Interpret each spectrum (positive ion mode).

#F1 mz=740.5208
101.073; 257
121.100; 293 C9H13+
123.118; 239 C9H15+
133.084; 522
135.119; 162
151.146; 160
166.027; 158
188.107; 194 C12H14NO+
193.022; 148
199.092; 156
245.223; 174
263.230; 257
283.089; 190
313.204; 133
337.258; 142
366.996; 172
393.153; 168
444.117; 140
448.169; 138
454.358; 144
533.961; 131
568.996; 133
573.366; 138
599.500; 999 C39H67O4+
600.503; 558
601.503; 166
623.832; 162
738.565; 170
Call: Fragments are those of a phosphatidylethanolamine. Mass fits PE 36:4, C41H74NO8P, as [M+H]+. Eluted at 392 s.

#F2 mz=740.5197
123.111; 92
143.086; 61 C11H11+
149.128; 136
153.126; 88 C10H17O+
155.110; 83
161.142; 58
164.007; 85
165.128; 67 C11H17O+
175.144; 54
181.155; 75
193.123; 74 C12H17O2+
208.138; 58
240.228; 73
242.160; 74
245.231; 75
263.230; 224
264.243; 70
306.287; 109
318.293; 71
337.290; 100 C25H37+
430.210; 57
478.314; 64
561.939; 64
599.503; 999 C39H67O4+
600.509; 556 C35H71NO4P+
601.498; 55
663.431; 54
719.965; 66
Call: Level 3: PE 36:4 | C41H74NO8P | [M+H]+. Eluted at 433 s.

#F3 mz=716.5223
95.087; 96
137.135; 49
161.134; 44
239.236; 41 C16H31O+
264.268; 72 C18H34N+
282.279; 46 C18H36NO+
306.279; 120 C20H36NO+
575.503; 999 C37H67O4+
575.566; 51
576.508; 298
577.520; 160 C37H69O4+
610.467; 41
Call: Level 3: PE 34:2 | C39H74NO8P | [M+H]+. Only the total of carbons and double bonds is known. Eluted at 534 s.

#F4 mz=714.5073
109.103; 216
111.118; 55
121.101; 95 C9H13+
135.119; 67
193.088; 54
194.131; 54
219.211; 136 C16H27+
237.224; 111
238.073; 84
239.090; 112 C12H15O5+
239.236; 60 C16H31O+
257.102; 64
263.235; 123 C18H31O+
280.260; 76 C18H34NO+
306.280; 128 C20H36NO+
311.259; 56 C19H35O3+
312.146; 93
313.143; 66
335.226; 68
337.279; 98
424.269; 107
480.328; 80
498.337; 53
573.488; 999 C37H65O4+
574.493; 420
575.504; 372 C37H67O4+
576.511; 129
712.577; 69
Call: Lipid: PE 34:3 (C39H72NO8P, [M+H]+). Eluted at 557 s.

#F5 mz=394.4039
312.326; 999 C20H42NO+ (C6H10 lost)
313.329; 184
394.403; 226 precursor
Call: C26H52NO+; most likely C26H51NO as [M+H]+. No structure assigned. Likely class: Fatty Acyls. Eluted at 560 s.
Possible structures for C26H51NO [M+H]+ (probability): CCCCCCCCCCCCCCCCCCCC(=O)NC1CCCCC1 (in silico) 0.17; other 0.83

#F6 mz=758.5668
120.961; 117
135.116; 63 C10H15+
141.070; 57 C11H9+
164.011; 218
184.072; 999 C5H15NO4P+
191.139; 55
209.120; 67
211.095; 56 C11H15O4+
225.157; 57
243.069; 73
252.992; 51
299.996; 90
366.243; 51 C24H32NO2+
440.222; 86
505.212; 55
575.512; 61
576.506; 135 C33H71NO4P+
577.437; 93
599.500; 313 C39H67O4+
621.485; 185
648.507; 61 C39H71NO4P+
704.972; 105
719.452; 295
738.587; 53
754.614; 102
755.516; 96
756.472; 119
758.561; 110 precursor
Call: PC 34:2, C42H80NO8P, [M+H]+; phosphatidylcholine by its class-specific fragments. Eluted at 630 s.

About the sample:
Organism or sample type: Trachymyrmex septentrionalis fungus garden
Acquired on: maXis
Preparation in this study: Fungus garden extracted with DCM:MeOH 2:1; UPLC on Kinetex 1.7 um C18 column (50x2.1 mm) with maXis Q-TOF (Bruker) ESI MS/MS.
Extract: DCM:MeOH 2:1
Method: C18 UHPLC, maXis Q-TOF ESI
Material: fungus garden
Title: 20180213 NSF FGA metadata MassIVE
